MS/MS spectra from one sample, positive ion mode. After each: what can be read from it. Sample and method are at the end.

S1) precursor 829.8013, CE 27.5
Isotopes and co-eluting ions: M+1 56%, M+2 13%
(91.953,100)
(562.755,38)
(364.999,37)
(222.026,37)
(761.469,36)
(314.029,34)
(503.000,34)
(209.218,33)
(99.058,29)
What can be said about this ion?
Not annotated. Eluted at 1408 s.

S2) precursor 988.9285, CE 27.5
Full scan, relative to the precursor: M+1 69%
(689.647,100) C45H85O4+
(95.086,57) C7H11+
(603.534,54) C39H71O4+
(109.102,34) C8H13+
(81.070,34) C6H9+
(97.101,31) C7H13+
(71.086,30) C5H11+
(91.949,28)
(265.253,23) C18H33O+
(135.117,23) C10H15+
(85.102,21) C6H13+
(121.102,21) C9H13+
(717.673,20) C47H89O4+
(91.955,20)
Which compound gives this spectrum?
Level 3: TG 60:2 | C63H118O6 | [M+NH4]+. Eluted at 1339 s.

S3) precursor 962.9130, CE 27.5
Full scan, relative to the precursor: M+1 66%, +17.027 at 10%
(745.708,100) C49H93O4+
(95.086,62) C7H11+
(577.523,52) C37H69O4+
(91.954,48)
(97.102,45) C7H13+
(439.381,42) C27H51O4+
(689.643,41) C45H85O4+
(81.070,40) C6H9+
(83.086,40) C6H11+
(663.627,40) C43H83O4+
(183.175,35) C12H23O+
(85.102,31) C6H13+
(549.492,28) C35H65O4+
(613.700,25)
Identity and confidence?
Level 3: TG 58:1 | C61H116O6 | [M+NH4]+. Only the total of carbons and double bonds is known. Eluted at 1345 s.

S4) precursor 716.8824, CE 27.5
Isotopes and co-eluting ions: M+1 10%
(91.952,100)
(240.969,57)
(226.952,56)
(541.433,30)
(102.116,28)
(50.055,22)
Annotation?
Unknown. Eluted at 1416 s.

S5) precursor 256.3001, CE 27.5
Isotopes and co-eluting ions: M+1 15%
(256.301,100) C17H38N+ (precursor)
(60.081,1) C3H10N+
(141.116,1)
(58.066,1) C3H8N+
(66.066,1)
(50.992,1)
Annotation?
Ion formula C17H38N+; adduct and structure open. Confidence 0.99. Eluted at 1557 s.

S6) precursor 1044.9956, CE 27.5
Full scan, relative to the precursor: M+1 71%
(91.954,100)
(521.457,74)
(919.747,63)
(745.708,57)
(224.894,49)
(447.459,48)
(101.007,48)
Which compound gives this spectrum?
Unassigned. Eluted at 1376 s.

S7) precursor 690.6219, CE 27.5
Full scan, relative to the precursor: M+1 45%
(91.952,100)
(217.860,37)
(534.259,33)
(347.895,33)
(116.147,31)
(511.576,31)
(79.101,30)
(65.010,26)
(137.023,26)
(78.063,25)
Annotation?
Unassigned. Eluted at 1457 s.

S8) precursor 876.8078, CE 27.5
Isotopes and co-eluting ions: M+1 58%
(577.520,100) C37H69O4+
(603.536,58) C39H71O4+
(91.952,50)
(95.086,44) C7H11+
(265.254,34) C18H33O+
(83.086,29) C6H11+
(109.101,24) C8H13+
(81.070,16) C6H9+
(97.102,16) C7H13+
(71.086,15) C5H11+
(247.244,13) C18H31+
(67.055,12) C5H7+
(292.881,12)
(69.070,12) C5H9+
What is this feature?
Tentative composition C55H106NO6+. Eluted at 1355 s.

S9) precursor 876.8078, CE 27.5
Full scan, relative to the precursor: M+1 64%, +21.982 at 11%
(577.520,100) C37H69O4+
(91.952,68)
(603.534,55) C39H71O4+
(95.086,36) C7H11+
(265.254,27) C18H33O+
(69.070,25) C5H9+
(81.070,24) C6H9+
(97.102,22) C7H13+
(109.102,21) C8H13+
(71.086,20) C5H11+
(83.086,20) C6H11+
(213.220,14)
(79.024,12)
(106.887,11)
What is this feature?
Tentative composition C55H106NO6+. Eluted at 1401 s.

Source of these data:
Organism or sample type: Mus musculus
Instrument: Thermo Q Exactive Orbitrap
Sample metadata: material: blood plasma; treatment: vehicle; medium: linoleic acid-enriched diet; diet: LA; chromatography: Reversed phase; Thermo Acclaim C30 (150 x 2.1mm,3um); sample source: Plasma
Dataset: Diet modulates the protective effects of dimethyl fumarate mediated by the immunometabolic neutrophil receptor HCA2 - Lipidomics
